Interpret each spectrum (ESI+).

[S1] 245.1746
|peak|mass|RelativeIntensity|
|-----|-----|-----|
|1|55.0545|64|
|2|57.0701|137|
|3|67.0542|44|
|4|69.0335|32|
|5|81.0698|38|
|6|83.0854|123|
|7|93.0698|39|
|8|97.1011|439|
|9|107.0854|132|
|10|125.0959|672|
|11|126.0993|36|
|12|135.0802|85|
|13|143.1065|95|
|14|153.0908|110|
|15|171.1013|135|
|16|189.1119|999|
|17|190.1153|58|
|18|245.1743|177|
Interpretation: Likely formula C13H24O4 ([M+H]+, ion C13H25O4+). Observed at 5.6 min.
Annotated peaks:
  245.1743 precursor
  189.1119 C9H17O4+ (loss of C4H8)
  171.1013 C9H15O3+ (loss of C4H10O)
  143.1065 C8H15O2+
  125.0959 C8H13O+
  107.0854 C8H11+
  97.1011 C7H13+
  83.0854 C6H11+
  67.0542 C5H7+
  57.0701 C4H9+
  55.0545 C4H7+
Ranked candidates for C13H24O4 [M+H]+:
  9-butoxy-9-oxononanoic acid, CCCCOC(=O)CCCCCCCC(=O)O (in silico), p=0.16
  none of these, p=0.84

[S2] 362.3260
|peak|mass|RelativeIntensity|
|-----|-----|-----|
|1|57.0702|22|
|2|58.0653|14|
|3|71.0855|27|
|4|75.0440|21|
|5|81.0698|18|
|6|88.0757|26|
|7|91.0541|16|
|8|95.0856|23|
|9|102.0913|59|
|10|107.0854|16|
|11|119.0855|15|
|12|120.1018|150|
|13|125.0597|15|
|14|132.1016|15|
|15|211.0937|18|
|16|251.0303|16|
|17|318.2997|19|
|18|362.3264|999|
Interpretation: Likely formula C20H44NO4 ([M]+, ion C20H44NO4+). Observed at 5.6 min.
Annotated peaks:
  362.3264 precursor
  318.2997 C18H40NO3+ (loss of C2H4O)
  132.1016 C6H14NO2+
  125.0597 C7H9O2+
  120.1018 C5H14NO2+
  119.0855 C9H11+
  107.0854 C8H11+
  102.0913 C5H12NO+
  95.0856 C7H11+
  91.0541 C7H7+
  88.0757 C4H10NO+
  81.0698 C6H9+
  75.0440 C3H7O2+
  71.0855 C5H11+
  58.0653 C3H8N+
  57.0702 C4H9+

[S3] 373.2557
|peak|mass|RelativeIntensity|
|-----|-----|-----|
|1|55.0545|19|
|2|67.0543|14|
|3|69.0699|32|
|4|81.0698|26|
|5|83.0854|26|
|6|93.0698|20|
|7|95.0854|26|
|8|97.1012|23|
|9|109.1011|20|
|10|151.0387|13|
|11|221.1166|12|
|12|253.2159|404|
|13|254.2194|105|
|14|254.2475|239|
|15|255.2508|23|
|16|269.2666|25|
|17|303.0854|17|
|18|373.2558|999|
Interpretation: Likely formula C18H38O6 ([M+Na]+, ion C18H38NaO6+). Another ion of the same compound would help confirm this. Observed at 5.7 min.
Annotated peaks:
  373.2558 precursor
  253.2159 C16H29O2+
  109.1011 C8H13+
  97.1012 C7H13+
  95.0854 C7H11+
  93.0698 C7H9+
  83.0854 C6H11+
  81.0698 C6H9+
  69.0699 C5H9+
  55.0545 C4H7+

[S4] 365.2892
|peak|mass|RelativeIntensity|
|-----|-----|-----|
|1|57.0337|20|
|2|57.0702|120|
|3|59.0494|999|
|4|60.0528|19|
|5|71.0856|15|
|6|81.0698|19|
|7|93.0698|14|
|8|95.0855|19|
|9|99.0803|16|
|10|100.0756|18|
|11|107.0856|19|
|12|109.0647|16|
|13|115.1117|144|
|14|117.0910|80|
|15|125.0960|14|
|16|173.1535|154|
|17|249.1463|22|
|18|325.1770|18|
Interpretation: Likely formula C19H40O6 ([M+H]+, ion C19H41O6+). Observed at 5.8 min.
Annotated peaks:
  173.1535 C10H21O2+
  117.0910 C6H13O2+
  115.1117 C7H15O+
  59.0494 C3H7O+
  57.0702 C4H9+
Ranked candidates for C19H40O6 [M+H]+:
  5,8,11,14-tetramethyl-4,7,10,13,16-pentaoxaicosan-2-ol, CCCCOCC(C)OCC(C)OCC(C)OCC(C)OCC(C)O, p=0.08
  CCCCOC(C)COC(C)COC(C)COC(C)COC(C)CO, p=0.06
  none of these, p=0.86

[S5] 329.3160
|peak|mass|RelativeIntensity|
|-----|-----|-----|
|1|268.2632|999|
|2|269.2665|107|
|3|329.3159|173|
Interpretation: Likely formula C19H40N2O2 ([M+H]+, ion C19H41N2O2+). Observed at 5.9 min.
Annotated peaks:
  329.3159 precursor
  268.2632 C17H34NO+ (loss of C2H7NO)
Ranked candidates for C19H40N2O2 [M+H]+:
  N,N-dimethyl-3-(tetradecanoylamino)propan-1-amine oxide, CCCCCCCCCCCCCC(=O)NCCC[N+](C)(C)[O-], p=0.46
  none of these, p=0.54

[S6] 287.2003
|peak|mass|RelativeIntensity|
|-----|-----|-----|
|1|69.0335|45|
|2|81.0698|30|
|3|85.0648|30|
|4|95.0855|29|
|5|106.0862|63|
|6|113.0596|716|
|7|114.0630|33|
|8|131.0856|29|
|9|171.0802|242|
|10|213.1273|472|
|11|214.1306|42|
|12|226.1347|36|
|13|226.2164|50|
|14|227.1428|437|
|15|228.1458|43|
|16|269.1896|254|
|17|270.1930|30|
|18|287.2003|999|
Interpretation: The ion is C19H27O2+. Observed at 5.9 min.
Annotated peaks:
  287.2003 precursor
  269.1896 C19H25O+ (loss of H2O)
  227.1428 C16H19O+ (loss of C3H8O)
  213.1273 C15H17O+ (loss of C4H10O)
  171.0802 C12H11O+
  131.0856 C10H11+
  113.0596 C6H9O2+
  95.0855 C7H11+
  85.0648 C5H9O+
  81.0698 C6H9+
  69.0335 C4H5O+

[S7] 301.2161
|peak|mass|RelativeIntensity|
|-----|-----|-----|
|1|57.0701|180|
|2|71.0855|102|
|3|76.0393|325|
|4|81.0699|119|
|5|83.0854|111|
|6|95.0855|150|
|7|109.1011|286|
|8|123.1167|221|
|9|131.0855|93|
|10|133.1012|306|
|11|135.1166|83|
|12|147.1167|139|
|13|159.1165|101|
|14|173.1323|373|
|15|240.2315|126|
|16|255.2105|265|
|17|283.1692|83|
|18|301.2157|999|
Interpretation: The ion is C20H29O2+. Likely class: Prenol lipids. Observed at 6.0 min.
Annotated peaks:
  301.2157 precursor
  255.2105 C19H27+ (loss of CH2O2)
  173.1323 C13H17+
  159.1165 C12H15+
  147.1167 C11H15+
  135.1166 C10H15+
  133.1012 C10H13+
  131.0855 C10H11+
  123.1167 C9H15+
  109.1011 C8H13+
  95.0855 C7H11+
  83.0854 C6H11+
  81.0699 C6H9+
  71.0855 C5H11+
  57.0701 C4H9+

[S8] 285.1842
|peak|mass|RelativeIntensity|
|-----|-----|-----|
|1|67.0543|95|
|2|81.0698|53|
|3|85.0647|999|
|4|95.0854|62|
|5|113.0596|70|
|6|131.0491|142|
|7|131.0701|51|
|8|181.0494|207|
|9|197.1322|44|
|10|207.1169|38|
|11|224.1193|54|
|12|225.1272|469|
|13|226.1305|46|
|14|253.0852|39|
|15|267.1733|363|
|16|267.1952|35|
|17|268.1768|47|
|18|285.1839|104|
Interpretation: The ion is C19H25O2+. Observed at 6.0 min.
Annotated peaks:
  285.1839 precursor
  267.1733 C19H23O+ (loss of H2O)
  225.1272 C16H17O+ (loss of C3H8O)
  197.1322 C15H17+ (loss of C4H8O2)
  131.0491 C9H7O+
  113.0596 C6H9O2+
  95.0854 C7H11+
  85.0647 C5H9O+
  81.0698 C6H9+
  67.0543 C5H7+

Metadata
Source given for the study: built environment
MS platform: Q Exactive
Setting: teaching building
Method: C18 positive ESI Q Exactive Plus
Extract: 50% ethanol
Surface location: Recycle Container Case
Material: wood surface swab
Data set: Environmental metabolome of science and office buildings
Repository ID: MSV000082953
